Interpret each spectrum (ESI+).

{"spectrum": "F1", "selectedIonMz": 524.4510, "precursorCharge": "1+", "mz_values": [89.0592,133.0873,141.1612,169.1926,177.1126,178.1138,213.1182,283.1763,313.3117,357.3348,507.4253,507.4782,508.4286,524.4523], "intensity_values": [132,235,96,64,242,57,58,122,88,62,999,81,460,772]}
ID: C28H62NO7+; most likely C28H58O7 as [M+NH4]+. No structure assigned. Estimated probability 0.92. Eluted at 8.3 min.
Assigned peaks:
- m/z 524.4523 precursor
- m/z 507.4253 C28H59O7+ (loss of NH3)
- m/z 283.1763 C12H27O7+
Possible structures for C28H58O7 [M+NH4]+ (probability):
- 0.52 CCCCCCCCCCCCCCCCOCCOCCOCCOCCOCCOCCO
- 0.48 none of these

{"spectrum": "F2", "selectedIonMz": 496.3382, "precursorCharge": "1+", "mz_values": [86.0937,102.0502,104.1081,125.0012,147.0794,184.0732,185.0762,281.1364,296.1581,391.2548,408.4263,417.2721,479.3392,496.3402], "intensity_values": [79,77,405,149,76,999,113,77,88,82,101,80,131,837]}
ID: LPC 16:0, C24H50NO7P, [M+H]+; lysophosphatidylcholine by its class-specific fragments. Branching and the place of the chain on the backbone are not determined. Eluted at 6.0 min.
Assigned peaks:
- m/z 496.3402 precursor
- m/z 184.0732 C5H15NO4P+

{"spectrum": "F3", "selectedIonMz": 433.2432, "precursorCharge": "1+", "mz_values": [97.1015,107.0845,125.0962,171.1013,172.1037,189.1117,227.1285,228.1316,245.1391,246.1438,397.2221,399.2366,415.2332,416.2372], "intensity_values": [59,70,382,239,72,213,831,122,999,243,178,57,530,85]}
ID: Best ion formula, uncertain: C21H37O9+. Eluted at 4.4 min.
Assigned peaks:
- m/z 415.2332 C21H35O8+ (loss of H2O)
- m/z 397.2221 C21H33O7+ (loss of 2 H2O)
- m/z 245.1391 C12H21O5+ (loss of C9H16O4)
- m/z 227.1285 C12H19O4+
- m/z 189.1117 C9H17O4+
- m/z 171.1013 C9H15O3+
- m/z 125.0962 C8H13O+
- m/z 97.1015 C7H13+

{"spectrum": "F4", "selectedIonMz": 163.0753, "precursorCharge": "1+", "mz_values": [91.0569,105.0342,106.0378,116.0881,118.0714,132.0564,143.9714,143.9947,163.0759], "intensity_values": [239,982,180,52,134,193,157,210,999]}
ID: C10H11O2+; most likely C10H10O2 as [M+H]+. No structure assigned. Estimated probability 0.95. Eluted at 4.2 min.
Assigned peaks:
- m/z 163.0759 precursor
- m/z 132.0564 C9H8O+•
- m/z 105.0342 C7H5O+ (loss of C3H6O)
Possible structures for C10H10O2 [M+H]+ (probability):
- 0.30 Benzoylacetone, CC(=O)CC(=O)c1ccccc1
- 0.14 Allyl benzoate, C=CCOC(=O)c1ccccc1
- 0.12 2-ethynoxy-4,6-dimethylphenol, C#COc1cc(C)cc(C)c1O
- 0.44 none of these

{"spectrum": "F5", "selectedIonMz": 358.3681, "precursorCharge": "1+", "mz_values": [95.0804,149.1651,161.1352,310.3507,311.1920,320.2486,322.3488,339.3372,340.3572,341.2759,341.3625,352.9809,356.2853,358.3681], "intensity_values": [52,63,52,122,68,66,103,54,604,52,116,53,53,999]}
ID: Composition C22H48NO2+; not identified further. Estimated probability 0.97. Eluted at 7.1 min.
Assigned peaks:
- m/z 358.3681 precursor
- m/z 340.3572 C22H46NO+ (loss of H2O)

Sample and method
Organism or sample type: Homo sapiens
MS platform: maXis
This injection: method: C18 reverse phase, ESI positive, maXis; material: skin swab; extract: ethanol-water (1:1); clinical group: healthy
Dataset: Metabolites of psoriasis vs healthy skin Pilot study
